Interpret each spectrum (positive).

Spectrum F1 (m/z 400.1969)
mz[87.0442]=100 (C4H7O2+)
mz[89.0598]=16 (C4H9O2+)
mz[101.0597]=9 (C5H9O2+)
mz[103.0754]=21 (C5H11O2+)
mz[105.0335]=13 (C7H5O+)
mz[117.0547]=27 (C5H9O3+)
mz[131.0704]=6 (C6H11O3+)
mz[133.0860]=10 (C6H13O3+)
mz[147.1017]=8 (C7H15O3+)
mz[162.0549]=6 (C9H8NO2+)
mz[206.0810]=6 (C11H12NO3+ loss of C8H18O5)
mz[259.0972]=6
mz[259.1335]=7 (C16H19O3+ loss of C3H11NO5)
mz[273.1127]=6 (C16H17O4+ loss of C3H13NO4)
mz[273.1487]=6 (C17H21O3+ loss of C2H9NO5)
mz[277.1076]=6
mz[287.1279]=7 (C17H19O4+ loss of C2H11NO4)
mz[291.1231]=6 (C16H19O5+ loss of C3H11NO3)
mz[301.1077]=5 (C17H17O5+ loss of C2H13NO3)
mz[301.1441]=10 (C18H21O4+ loss of CH9NO4)
mz[305.1027]=7 (C16H17O6+ loss of C3H13NO2)
mz[305.1391]=7 (C17H21O5+ loss of C2H9NO3)
mz[319.1179]=11 (C17H19O6+ loss of C2H11NO2)
mz[319.1548]=13 (C18H23O5+ loss of CH7NO3)
mz[329.1391]=7 (C19H21O5+ loss of H9NO3)
mz[333.0975]=6
mz[337.1288]=12 (C17H21O7+ loss of C2H9NO)
mz[337.1657]=8 (C18H25O6+ loss of CH5NO2)
mz[347.1123]=7
mz[347.1498]=17 (C19H23O6+ loss of 2 H2O + NH3)
mz[351.1083]=7
mz[365.1229]=17
mz[365.1609]=23
mz[383.0607]=9
mz[383.1338]=9
mz[383.1709]=10 (C19H27O8+ loss of NH3)
Annotation: Ion C19H30NO8+, likely [M+NH4]+ of C19H26O8; structure open. tR 5.0 min.

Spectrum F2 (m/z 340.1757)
mz[95.0492]=27 (C6H7O+)
mz[95.0857]=24 (C7H11+)
mz[105.0700]=15 (C8H9+)
mz[113.0598]=23 (C6H9O2+)
mz[119.0857]=21 (C9H11+)
mz[131.0704]=16 (C6H11O3+)
mz[133.1012]=19 (C10H13+)
mz[147.0806]=14 (C10H11O+ loss of C7H15NO5)
mz[161.0962]=15 (C11H13O+ loss of C6H13NO5)
mz[171.1168]=13 (C13H15+ loss of C4H11NO6)
mz[175.1120]=40 (C12H15O+ loss of C5H11NO5)
mz[199.1118]=13 (C14H15O+ loss of C3H11NO5)
mz[202.1224]=17 (C13H16NO+ loss of C4H10O5)
mz[203.1066]=47 (C13H15O2+ loss of C4H11NO4)
mz[207.1380]=17 (C13H19O2+ loss of C4H7NO4)
mz[217.1225]=21 (C14H17O2+ loss of C3H9NO4)
mz[220.0968]=13 (C12H14NO3+ loss of C5H12O3)
mz[231.1383]=19 (C15H19O2+ loss of C2H7NO4)
mz[234.1124]=18 (C13H16NO3+ loss of C4H10O3)
mz[245.1171]=17 (C15H17O3+ loss of C2H9NO3)
mz[248.0914]=14
mz[259.1330]=35 (C16H19O3+ loss of CH7NO3)
mz[262.1080]=24 (C14H16NO4+ loss of C3H10O2)
mz[262.1442]=17 (C15H20NO3+ loss of C2H6O3)
mz[277.1076]=17 (C15H17O5+ loss of C2H9NO)
mz[277.1435]=31 (C16H21O4+ loss of CH5NO2)
mz[280.1183]=21 (C14H18NO5+ loss of C3H8O)
mz[287.1276]=33 (C17H19O4+ loss of 2 H2O + NH3)
mz[294.1702]=50 (C16H24NO4+ loss of CH2O2)
mz[305.1022]=28
mz[305.1385]=72 (C17H21O5+ loss of H2O + NH3)
mz[308.1133]=31
mz[322.1290]=27
mz[323.1123]=33
mz[323.1493]=87 (C17H23O6+ loss of NH3)
mz[340.1759]=100 (C17H26NO6+ precursor)
Annotation: Composition C17H26NO6+; not identified further. tR 5.0 min.

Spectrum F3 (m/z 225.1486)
mz[81.0701]=5 (C6H9+ loss of C7H12O3)
mz[83.0494]=2
mz[83.0857]=2
mz[85.0286]=100 (C4H5O2+ loss of C9H16O)
mz[93.0700]=2
mz[95.0856]=4 (C7H11+ loss of C6H10O3)
mz[97.0649]=2
mz[99.0441]=25 (C5H7O2+ loss of C8H14O)
mz[105.0699]=3
mz[107.0856]=14 (C8H11+ loss of C5H10O3)
mz[109.0648]=10 (C7H9O+ loss of C6H12O2)
mz[109.1012]=4
mz[119.0857]=4
mz[121.1012]=11 (C9H13+ loss of C4H8O3)
mz[123.0805]=9 (C8H11O+ loss of C5H10O2)
mz[123.1169]=64 (C9H15+ loss of C4H6O3)
mz[125.0961]=7 (C8H13O+ loss of C5H8O2)
mz[137.0962]=4 (C9H13O+ loss of C4H8O2)
mz[139.1118]=5 (C9H15O+ loss of C4H6O2)
mz[147.0806]=3
mz[147.1170]=3
mz[149.0963]=9 (C10H13O+ loss of C3H8O2)
mz[151.0755]=11 (C9H11O2+ loss of C4H10O)
mz[155.1069]=4
mz[161.0960]=2
mz[165.0550]=2
mz[165.0911]=7 (C10H13O2+ loss of C3H8O)
mz[165.1276]=5 (C11H17O+ loss of C2H4O2)
mz[167.1068]=16 (C10H15O2+ loss of C3H6O)
mz[179.1068]=5 (C11H15O2+ loss of C2H6O)
mz[183.1381]=10 (C11H19O2+ loss of C2H2O)
mz[189.1275]=3
mz[193.0856]=2
mz[207.1016]=3
mz[207.1381]=97 (C13H19O2+ loss of H2O)
mz[225.1485]=30 (C13H21O3+ precursor)
Annotation: Composition C13H21O3+; not identified further. tR 5.1 min.

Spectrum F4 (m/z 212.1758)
mz[96.0809]=1
mz[107.0856]=1
mz[109.1013]=1
mz[110.0965]=2
mz[138.0909]=1
mz[148.0753]=1
mz[152.1073]=7 (C9H14NO+ loss of C2H8N2)
mz[152.1435]=38 (C10H18N+ loss of CH4N2O)
mz[167.1542]=1
mz[170.1541]=100 (C10H20NO+ loss of CH2N2)
mz[180.1021]=7
mz[194.0270]=2
mz[194.1173]=4
mz[194.1674]=1
mz[212.1759]=80 (C11H22N3O+ precursor)
Annotation: Ion C11H22N3O+, likely [M+H]+ of C11H21N3O; structure open. tR 5.1 min.

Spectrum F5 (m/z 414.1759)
mz[87.0442]=89 (C4H7O2+)
mz[117.0547]=18 (C5H9O3+)
mz[189.0911]=16 (C12H13O2+)
mz[213.0918]=16 (C14H13O2+)
mz[215.1070]=17 (C14H15O2+ loss of C5H13NO7)
mz[227.1075]=17 (C15H15O2+ loss of C4H13NO7)
mz[231.1018]=23 (C14H15O3+ loss of C5H13NO6)
mz[241.1231]=17 (C16H17O2+ loss of C3H11NO7)
mz[245.1174]=22 (C15H17O3+ loss of C4H11NO6)
mz[255.1026]=16 (C16H15O3+ loss of C3H13NO6)
mz[259.0967]=18
mz[259.1333]=20 (C16H19O3+ loss of C3H9NO6)
mz[273.1122]=33 (C16H17O4+ loss of C3H11NO5)
mz[287.1277]=32 (C17H19O4+ loss of C2H9NO5)
mz[291.1228]=26 (C16H19O5+ loss of C3H9NO4)
mz[301.1069]=33 (C17H17O5+ loss of C2H11NO4)
mz[301.1435]=24 (C18H21O4+ loss of CH7NO5)
mz[305.1021]=17 (C16H17O6+ loss of C3H11NO3)
mz[305.1384]=27 (C17H21O5+ loss of C2H7NO4)
mz[315.1226]=27 (C18H19O5+ loss of CH9NO4)
mz[315.1591]=33
mz[319.1174]=45 (C17H19O6+ loss of C2H9NO3)
mz[319.1539]=20 (C18H23O5+ loss of CH5NO4)
mz[333.1332]=58 (C18H21O6+ loss of CH7NO3)
mz[333.1701]=31
mz[337.1287]=29 (C17H21O7+ loss of C2H7NO2)
mz[343.1544]=24
mz[347.1122]=32 (C18H19O7+ loss of CH9NO2)
mz[351.1436]=54 (C18H23O7+ loss of CH5NO2)
mz[361.1270]=51
mz[361.1652]=56
mz[365.1233]=31 (C18H21O8+ loss of CH7NO)
mz[379.1384]=100 (C19H23O8+ loss of H2O + NH3)
mz[379.1767]=51
mz[397.1458]=60
mz[397.1874]=17
Annotation: Ion C19H28NO9+, likely [M+NH4]+ of C19H24O9; structure open. tR 5.2 min.

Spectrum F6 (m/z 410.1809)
mz[83.0494]=11 (C5H7O+)
mz[89.0598]=15 (C4H9O2+)
mz[133.0858]=16 (C6H13O3+)
mz[218.0813]=40 (C12H12NO3+ loss of C8H16O5)
mz[225.1280]=10 (C16H17O+ loss of C4H11NO7)
mz[227.1066]=10 (C15H15O2+ loss of C5H13NO6)
mz[239.1442]=12 (C17H19O+ loss of C3H9NO7)
mz[241.1229]=16 (C16H17O2+ loss of C4H11NO6)
mz[246.0761]=29 (C13H12NO4+ loss of C7H16O4)
mz[255.1376]=13 (C17H19O2+ loss of C3H9NO6)
mz[269.1177]=17 (C17H17O3+ loss of C3H11NO5)
mz[269.1496]=12
mz[283.1332]=23 (C18H19O3+ loss of C2H9NO5)
mz[285.1490]=14 (C18H21O3+ loss of C2H7NO5)
mz[287.1280]=15 (C17H19O4+ loss of C3H9NO4)
mz[297.1123]=12 (C18H17O4+ loss of C2H11NO4)
mz[301.1440]=21 (C18H21O4+ loss of C2H7NO4)
mz[311.1275]=25 (C19H19O4+ loss of CH9NO4)
mz[311.1642]=13
mz[315.1226]=23 (C18H19O5+ loss of C2H9NO3)
mz[329.1383]=52 (C19H21O5+ loss of CH7NO3)
mz[329.1751]=20
mz[333.1357]=17
mz[339.1229]=14 (C20H19O5+ loss of H9NO3)
mz[343.1186]=11 (C19H19O6+ loss of CH9NO2)
mz[347.1491]=49 (C19H23O6+ loss of CH5NO2)
mz[357.1329]=39 (C20H21O6+ loss of 2 H2O + NH3)
mz[357.1703]=23
mz[361.1299]=14
mz[375.1057]=11
mz[375.1439]=100 (C20H23O7+ loss of H2O + NH3)
mz[375.1823]=28
mz[392.1726]=15
mz[393.1543]=87 (C20H25O8+ loss of NH3)
mz[393.1920]=12
mz[410.1799]=31 (C20H28NO8+ precursor)
Annotation: Composition C20H28NO8+; not identified further. tR 5.2 min.

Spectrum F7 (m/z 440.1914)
mz[227.1077]=14 (C15H15O2+)
mz[241.1222]=17 (C16H17O2+ loss of C5H13NO7)
mz[243.1022]=15 (C15H15O3+ loss of C6H15NO6)
mz[253.1235]=17
mz[255.1383]=14 (C17H19O2+ loss of C4H11NO7)
mz[267.1021]=15
mz[267.1367]=14
mz[271.1332]=18 (C17H19O3+ loss of C4H11NO6)
mz[281.1173]=18 (C18H17O3+ loss of C3H13NO6)
mz[283.1328]=15 (C18H19O3+ loss of C3H11NO6)
mz[285.1128]=17
mz[285.1486]=15 (C18H21O3+ loss of C3H9NO6)
mz[295.1331]=19 (C19H19O3+ loss of C2H11NO6)
mz[299.1278]=27 (C18H19O4+ loss of C3H11NO5)
mz[313.1437]=26 (C19H21O4+ loss of C2H9NO5)
mz[317.1384]=14 (C18H21O5+ loss of C3H9NO4)
mz[327.1231]=32 (C19H19O5+ loss of C2H11NO4)
mz[331.1545]=18 (C19H23O5+ loss of C2H7NO4)
mz[341.1380]=34 (C20H21O5+ loss of CH9NO4)
mz[341.1754]=24
mz[345.1340]=36 (C19H21O6+ loss of C2H9NO3)
mz[355.1168]=15 (C20H19O6+ loss of CH11NO3)
mz[359.1492]=54 (C20H23O6+ loss of CH7NO3)
mz[363.1448]=19 (C19H23O7+ loss of C2H7NO2)
mz[369.1313]=18
mz[369.1738]=19
mz[373.1284]=25 (C20H21O7+ loss of CH9NO2)
mz[377.1215]=16
mz[377.1603]=42 (C20H25O7+ loss of CH5NO2)
mz[387.1435]=53 (C21H23O7+ loss of 2 H2O + NH3)
mz[387.1823]=28
mz[391.1428]=26
mz[405.1142]=19
mz[405.1548]=100 (C21H25O8+ loss of H2O + NH3)
mz[405.1937]=21
mz[423.1654]=62 (C21H27O9+ loss of NH3)
Annotation: Ion C21H30NO9+, likely [M+NH4]+ of C21H26O9; structure open. tR 5.3 min.

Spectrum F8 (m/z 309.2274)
mz[88.0758]=4
mz[99.0805]=5 (C6H11O+)
mz[115.0754]=14 (C6H11O2+ loss of C9H22O4)
mz[117.0911]=100 (C6H13O2+ loss of C9H20O4)
mz[119.0856]=3
mz[147.0805]=2
mz[147.1169]=3
mz[151.0214]=18
mz[152.0247]=15
mz[157.1010]=3
mz[159.1167]=3
mz[161.0967]=3
mz[171.1168]=3
mz[173.1326]=2
mz[175.1118]=3
mz[175.1331]=19 (C9H19O3+ loss of C6H14O3)
mz[185.0961]=3
mz[189.0906]=4
mz[193.1437]=4
mz[199.1118]=4
mz[203.1062]=5
mz[204.0911]=3
mz[217.1227]=3
mz[219.1382]=3
mz[221.0997]=19
mz[222.1030]=53
mz[227.1063]=3
mz[231.1009]=4
mz[245.1175]=7
mz[249.1099]=3
mz[263.1285]=4
mz[273.1128]=4
mz[277.0831]=6
mz[291.1242]=5
mz[291.1603]=3
mz[309.2268]=8 (C15H33O6+ precursor)
Annotation: Ion C15H33O6+, likely [M+H]+ of C15H32O6; structure open. tR 5.3 min.

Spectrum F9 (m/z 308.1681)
mz[88.0758]=6 (C4H10NO+)
mz[101.0598]=2
mz[111.0441]=3
mz[129.0547]=5
mz[137.0422]=1
mz[147.0653]=5
mz[151.0213]=43 (C8H7OS+ loss of C9H19NO)
mz[156.0934]=3
mz[203.0890]=6 (C13H15S+ loss of C4H11NO2)
mz[221.0996]=100 (C13H17OS+ loss of C4H9NO)
mz[276.0874]=2
mz[276.1236]=1
mz[290.1411]=1
mz[291.1236]=1
mz[291.1706]=2
mz[308.1689]=16 (C17H26NO2S+ precursor)
Annotation: Composition C17H26NO2S+; not identified further. tR 5.3 min.

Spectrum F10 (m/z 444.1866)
mz[89.0598]=100 (C4H9O2+)
mz[103.0754]=24 (C5H11O2+)
mz[133.0860]=59 (C6H13O3+)
mz[147.1018]=22 (C7H15O3+)
mz[215.1070]=14 (C14H15O2+)
mz[243.1022]=15 (C15H15O3+)
mz[257.1179]=19
mz[261.1127]=13 (C15H17O4+ loss of C5H13NO6)
mz[271.0969]=14
mz[285.1123]=21 (C17H17O4+ loss of C3H13NO6)
mz[289.1072]=21
mz[299.1278]=16 (C18H19O4+ loss of C2H11NO6)
mz[303.1227]=26 (C17H19O5+ loss of C3H11NO5)
mz[313.1072]=16 (C18H17O5+ loss of C2H13NO5)
mz[317.1020]=16 (C17H17O6+ loss of C3H13NO4)
mz[317.1384]=20 (C18H21O5+ loss of C2H9NO5)
mz[321.1334]=17 (C17H21O6+ loss of C3H9NO4)
mz[331.1176]=37 (C18H19O6+ loss of C2H11NO4)
mz[331.1543]=16 (C19H23O5+ loss of CH7NO5)
mz[335.1493]=17 (C18H23O6+ loss of C2H7NO4)
mz[345.1333]=27 (C19H21O6+ loss of CH9NO4)
mz[345.1699]=13
mz[349.1284]=37 (C18H21O7+ loss of C2H9NO3)
mz[359.1119]=17 (C19H19O7+ loss of CH11NO3)
mz[363.1439]=39 (C19H23O7+ loss of CH7NO3)
mz[367.1388]=15 (C18H23O8+ loss of C2H7NO2)
mz[373.1242]=15
mz[373.1679]=16
mz[377.1229]=29 (C19H21O8+ loss of CH9NO2)
mz[381.1547]=27 (C19H25O8+ loss of CH5NO2)
mz[391.1376]=35
mz[391.1762]=28
mz[395.1310]=29
mz[409.1454]=62
mz[409.1904]=18
mz[427.1584]=21
Annotation: Ion C20H30NO10+, likely [M+NH4]+ of C20H26O10; structure open. tR 5.3 min.

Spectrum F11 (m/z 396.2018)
mz[83.0493]=70 (C5H7O+)
mz[101.0234]=21 (C4H5O3+)
mz[102.0550]=78
mz[111.0441]=93 (C6H7O2+)
mz[111.0805]=17 (C7H11O+)
mz[143.0704]=23 (C7H11O3+)
mz[153.0909]=16 (C9H13O2+)
mz[227.1069]=18
mz[229.0694]=37
mz[229.1230]=15 (C15H17O2+ loss of C5H13NO5)
mz[241.1223]=22
mz[255.1018]=16
mz[255.1384]=18 (C17H19O2+ loss of C3H11NO5)
mz[269.1171]=21 (C17H17O3+ loss of C3H13NO4)
mz[269.1530]=21 (C18H21O2+ loss of C2H9NO5)
mz[273.1118]=19
mz[287.1273]=23 (C17H19O4+ loss of C3H11NO3)
mz[297.1118]=16 (C18H17O4+ loss of C2H13NO3)
mz[297.1477]=31
mz[301.1066]=25 (C17H17O5+ loss of C3H13NO2)
mz[301.1433]=23 (C18H21O4+ loss of C2H9NO3)
mz[315.1222]=41 (C18H19O5+ loss of C2H11NO2)
mz[315.1587]=54 (C19H23O4+ loss of CH7NO3)
mz[319.1189]=16
mz[325.1424]=18
mz[333.1322]=46
mz[333.1701]=33 (C19H25O5+ loss of CH5NO2)
mz[343.1167]=27
mz[343.1533]=59 (C20H23O5+ loss of 2 H2O + NH3)
mz[347.1107]=20
mz[360.2387]=75
mz[361.1266]=78
mz[361.1648]=100 (C20H25O6+ loss of H2O + NH3)
mz[378.1534]=15
mz[379.1375]=86
mz[379.1765]=63 (C20H27O7+ loss of NH3)
Annotation: Composition C20H30NO7+; not identified further. tR 5.3 min.

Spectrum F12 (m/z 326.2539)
mz[97.0648]=2
mz[99.0805]=4
mz[101.0598]=2
mz[101.0960]=2
mz[115.0754]=9 (C6H11O2+)
mz[117.0911]=100 (C6H13O2+)
mz[135.1018]=1
mz[159.1168]=1
mz[161.0596]=2
mz[175.1330]=32 (C9H19O3+ loss of C6H17NO3)
mz[187.1119]=1
mz[189.0907]=1
mz[193.1435]=7 (C9H21O4+ loss of C6H15NO2)
mz[196.0973]=1
mz[201.1272]=1
mz[203.1067]=2
mz[217.1223]=3
mz[219.1381]=1
mz[231.1017]=2
mz[233.1748]=7 (C12H25O4+ loss of C3H11NO2)
mz[245.1173]=4
mz[245.1533]=1
mz[249.1122]=2
mz[251.1853]=4
mz[263.1277]=5
mz[273.1124]=2
mz[273.1479]=1
mz[277.1075]=1
mz[291.1230]=9
mz[291.1592]=3
mz[294.0981]=2
mz[294.1339]=2
mz[308.1508]=2
mz[309.1334]=13
mz[309.1694]=3
mz[309.2273]=54 (C15H33O6+ loss of NH3)
Annotation: Ion C15H36NO6+, likely [M+NH4]+ of C15H32O6; structure open. Likely class: Organooxygen compounds. tR 5.4 min.

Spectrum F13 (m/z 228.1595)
mz[79.0545]=4 (C6H7+ loss of C6H15NO3)
mz[81.0701]=16 (C6H9+ loss of C6H13NO3)
mz[83.0494]=2 (C5H7O+ loss of C7H15NO2)
mz[83.0857]=2 (C6H11+ loss of C6H11NO3)
mz[91.0543]=10 (C7H7+ loss of C5H15NO3)
mz[93.0700]=3 (C7H9+ loss of C5H13NO3)
mz[95.0491]=2 (C6H7O+ loss of C6H15NO2)
mz[95.0856]=3 (C7H11+ loss of C5H11NO3)
mz[97.0649]=5 (C6H9O+ loss of C6H13NO2)
mz[99.0805]=2 (C6H11O+ loss of C6H11NO2)
mz[105.0700]=15 (C8H9+ loss of C4H13NO3)
mz[107.0856]=6 (C8H11+ loss of C4H11NO3)
mz[109.0649]=4 (C7H9O+ loss of C5H13NO2)
mz[111.0442]=2 (C6H7O2+ loss of C6H15NO)
mz[113.0596]=2 (C6H9O2+ loss of C6H13NO)
mz[119.0856]=14 (C9H11+ loss of C3H11NO3)
mz[121.1012]=10 (C9H13+ loss of C3H9NO3)
mz[123.0806]=1
mz[123.1169]=15 (C9H15+ loss of C3H7NO3)
mz[129.0697]=2 (C10H9+ loss of C2H13NO3)
mz[131.0854]=2 (C10H11+ loss of C2H11NO3)
mz[133.1012]=7 (C10H13+ loss of C2H9NO3)
mz[137.1325]=1
mz[147.1169]=100 (C11H15+ loss of CH7NO3)
mz[149.0961]=2 (C10H13O+ loss of C2H9NO2)
mz[157.1013]=17 (C12H13+ loss of H9NO3)
mz[165.1276]=45 (C11H17O+ loss of CH5NO2)
mz[175.1119]=27 (C12H15O+ loss of 2 H2O + NH3)
mz[182.1539]=1
mz[183.1374]=2
mz[192.1383]=1
mz[193.1224]=22 (C12H17O2+ loss of H2O + NH3)
mz[210.1489]=9
mz[211.0959]=1
mz[211.1330]=26 (C12H19O3+ loss of NH3)
mz[228.1582]=19 (C12H22NO3+ precursor)
Annotation: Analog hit: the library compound | NC(CCCCCC(=O)O)CCCCC(=O)O | [M+H]+ | delta -18.0106 | -H2O. Ion formula C12H22NO3+. Most simply water lost: an anhydro form, or an in-source dehydration ion of the same compound, position undetermined. The formula is firmer than the structure. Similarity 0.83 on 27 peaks. tR 5.4 min.

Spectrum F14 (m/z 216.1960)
mz[75.0443]=1
mz[90.0550]=1
mz[93.0699]=1
mz[104.0707]=19 (C4H10NO2+ loss of C8H16)
mz[121.0649]=2
mz[121.1010]=1
mz[139.0753]=1
mz[142.1592]=68 (C9H20N+ loss of C3H6O2)
mz[149.0599]=2
mz[167.0705]=1
mz[181.1227]=2
mz[185.0808]=1
mz[199.0968]=1
mz[216.1960]=100 (C12H26NO2+ precursor)
Annotation: Ion C12H26NO2+, likely [M+H]+ of C12H25NO2; structure open. Likely class: Carboxylic acids and derivatives. tR 5.4 min.

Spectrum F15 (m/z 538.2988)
mz[81.0697]=1
mz[83.0494]=2
mz[87.0441]=9 (C4H7O2+)
mz[89.0598]=100 (C4H9O2+)
mz[93.0700]=1
mz[95.0492]=2
mz[97.0650]=1
mz[107.0259]=85 (C4H8ClO+)
mz[117.0909]=4
mz[119.0855]=2
mz[123.0802]=1
mz[125.0362]=1
mz[131.0703]=3
mz[133.0860]=63 (C6H13O3+)
mz[135.0804]=1
mz[151.0522]=63 (C6H12ClO2+)
mz[155.0701]=1
mz[161.0962]=1
mz[171.1494]=1
mz[175.0964]=1
mz[177.1123]=16 (C8H17O4+)
mz[185.0965]=1
mz[189.0911]=1
mz[195.0784]=33 (C8H16ClO3+)
mz[211.1122]=1
mz[221.1387]=3
mz[239.1055]=5 (C10H20ClO4+)
mz[239.1470]=1
mz[283.1751]=2
mz[393.1714]=1
mz[457.1859]=1
mz[477.2433]=1
mz[485.1803]=2
mz[503.1971]=3
mz[521.2754]=11
mz[538.2966]=3 (C22H49ClNO11+ precursor)
Annotation: Ion C22H49ClNO11+, likely [M+NH4]+ of C22H45ClO11; structure open. Likely class: Organooxygen compounds. tR 5.4 min.
Structure candidates for C22H45ClO11 [M+NH4]+, most likely first: OCCOCCOCCOCCOCCOCCOCCOCCOCCOCCOCCCl, p=0.46 | none of these, p=0.54

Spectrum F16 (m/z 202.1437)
mz[79.0544]=8 (C6H7+ loss of C4H13NO3)
mz[81.0700]=3
mz[83.0857]=10 (C6H11+ loss of C4H9NO3)
mz[86.0601]=1
mz[93.0699]=5 (C7H9+ loss of C3H11NO3)
mz[97.1012]=35 (C7H13+ loss of C3H7NO3)
mz[100.1121]=1
mz[107.0855]=33 (C8H11+ loss of C2H9NO3)
mz[109.1012]=2
mz[111.0804]=2
mz[117.0699]=1
mz[124.1121]=10 (C8H14N+ loss of C2H6O3)
mz[125.0961]=51 (C8H13O+ loss of C2H7NO2)
mz[135.0804]=26 (C9H11O+ loss of CH9NO2)
mz[142.1227]=14 (C8H16NO+ loss of C2H4O2)
mz[152.1070]=16 (C9H14NO+ loss of CH6O2)
mz[153.0910]=22 (C9H13O2+ loss of CH7NO)
mz[157.1224]=2
mz[170.1175]=100 (C9H16NO2+ loss of CH4O)
mz[171.1015]=3
mz[185.1171]=2
mz[188.1280]=1
mz[202.1437]=1 (C10H20NO3+ precursor)
Annotation: Composition C10H20NO3+; not identified further. Likely class: Fatty Acyls. tR 5.4 min.

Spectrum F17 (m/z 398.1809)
mz[187.0962]=16 (C9H15O4+)
mz[201.0913]=13 (C13H13O2+ loss of C6H15NO6)
mz[211.1121]=13 (C15H15O+ loss of C4H13NO7)
mz[215.1067]=18 (C14H15O2+ loss of C5H13NO6)
mz[229.1225]=19 (C15H17O2+ loss of C4H11NO6)
mz[239.1079]=13
mz[243.1016]=15
mz[243.1375]=18 (C16H19O2+ loss of C3H9NO6)
mz[257.1171]=30 (C16H17O3+ loss of C3H11NO5)
mz[259.1331]=13 (C16H19O3+ loss of C3H9NO5)
mz[271.1328]=29 (C17H19O3+ loss of C2H9NO5)
mz[273.1486]=13 (C17H21O3+ loss of C2H7NO5)
mz[275.1280]=19 (C16H19O4+ loss of C3H9NO4)
mz[285.1123]=23 (C17H17O4+ loss of C2H11NO4)
mz[289.1075]=13 (C16H17O5+ loss of C3H11NO3)
mz[289.1435]=23 (C17H21O4+ loss of C2H7NO4)
mz[299.1277]=30 (C18H19O4+ loss of CH9NO4)
mz[299.1640]=18
mz[303.1225]=33 (C17H19O5+ loss of C2H9NO3)
mz[303.1590]=14 (C18H23O4+ loss of CH5NO4)
mz[317.1383]=54 (C18H21O5+ loss of CH7NO3)
mz[317.1748]=21
mz[321.1333]=24 (C17H21O6+ loss of C2H7NO2)
mz[327.1223]=13 (C19H19O5+ loss of H9NO3)
mz[327.1594]=16
mz[331.1173]=20 (C18H19O6+ loss of CH9NO2)
mz[335.1488]=54 (C18H23O6+ loss of CH5NO2)
mz[345.1328]=48 (C19H21O6+ loss of 2 H2O + NH3)
mz[345.1702]=34
mz[349.1289]=26 (C18H21O7+ loss of CH7NO)
mz[363.1438]=100 (C19H23O7+ loss of H2O + NH3)
mz[363.1815]=37
mz[380.2608]=13
mz[381.1544]=77 (C19H25O8+ loss of NH3)
mz[381.1923]=13
mz[398.1805]=14 (C19H28NO8+ precursor)
Annotation: Ion C19H28NO8+, likely [M+NH4]+ of C19H24O8; structure open. tR 5.5 min.

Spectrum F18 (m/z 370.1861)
mz[103.0754]=29 (C5H11O2+)
mz[115.0754]=71 (C6H11O2+)
mz[117.0546]=21 (C5H9O3+)
mz[117.0910]=21 (C6H13O2+)
mz[187.1117]=14 (C13H15O+ loss of C5H13NO6)
mz[203.1067]=15 (C13H15O2+ loss of C5H13NO5)
mz[215.1074]=18
mz[229.1221]=23 (C15H17O2+ loss of C3H11NO5)
mz[233.1170]=15 (C14H17O3+ loss of C4H11NO4)
mz[243.1382]=21 (C16H19O2+ loss of C2H9NO5)
mz[245.1537]=14 (C16H21O2+ loss of C2H7NO5)
mz[247.0963]=14
mz[247.1332]=16 (C15H19O3+ loss of C3H9NO4)
mz[257.1175]=20 (C16H17O3+ loss of C2H11NO4)
mz[261.1123]=20 (C15H17O4+ loss of C3H11NO3)
mz[261.1483]=13 (C16H21O3+ loss of C2H7NO4)
mz[271.1329]=27 (C17H19O3+ loss of CH9NO4)
mz[275.0912]=19 (C15H15O5+ loss of C3H13NO2)
mz[275.1277]=32 (C16H19O4+ loss of C2H9NO3)
mz[289.1075]=19 (C16H17O5+ loss of C2H11NO2)
mz[289.1434]=58 (C17H21O4+ loss of CH7NO3)
mz[293.1024]=14 (C15H17O6+ loss of C3H11NO)
mz[293.1385]=19 (C16H21O5+ loss of C2H7NO2)
mz[299.1278]=15 (C18H19O4+ loss of H9NO3)
mz[303.1230]=18 (C17H19O5+ loss of CH9NO2)
mz[307.1176]=27 (C16H19O6+ loss of C2H9NO)
mz[307.1540]=37 (C17H23O5+ loss of CH5NO2)
mz[317.1383]=54 (C18H21O5+ loss of 2 H2O + NH3)
mz[321.0971]=20
mz[321.1339]=19 (C17H21O6+ loss of CH7NO)
mz[335.1118]=30
mz[335.1490]=100 (C18H23O6+ loss of H2O + NH3)
mz[335.1857]=18
mz[353.1224]=35
mz[353.1597]=72 (C18H25O7+ loss of NH3)
mz[370.1898]=17 (C18H28NO7+ precursor)
Annotation: Ion C18H28NO7+, likely [M+NH4]+ of C18H24O7; structure open. tR 5.5 min.

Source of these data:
Source given for the study: Ocean Environmental Samples
Instrument: Q Exactive
Sample: method: Q Exactive LC-MS
Title: 220420 PlumesBlooms EnvMetabOrbi
Keywords: Ocean
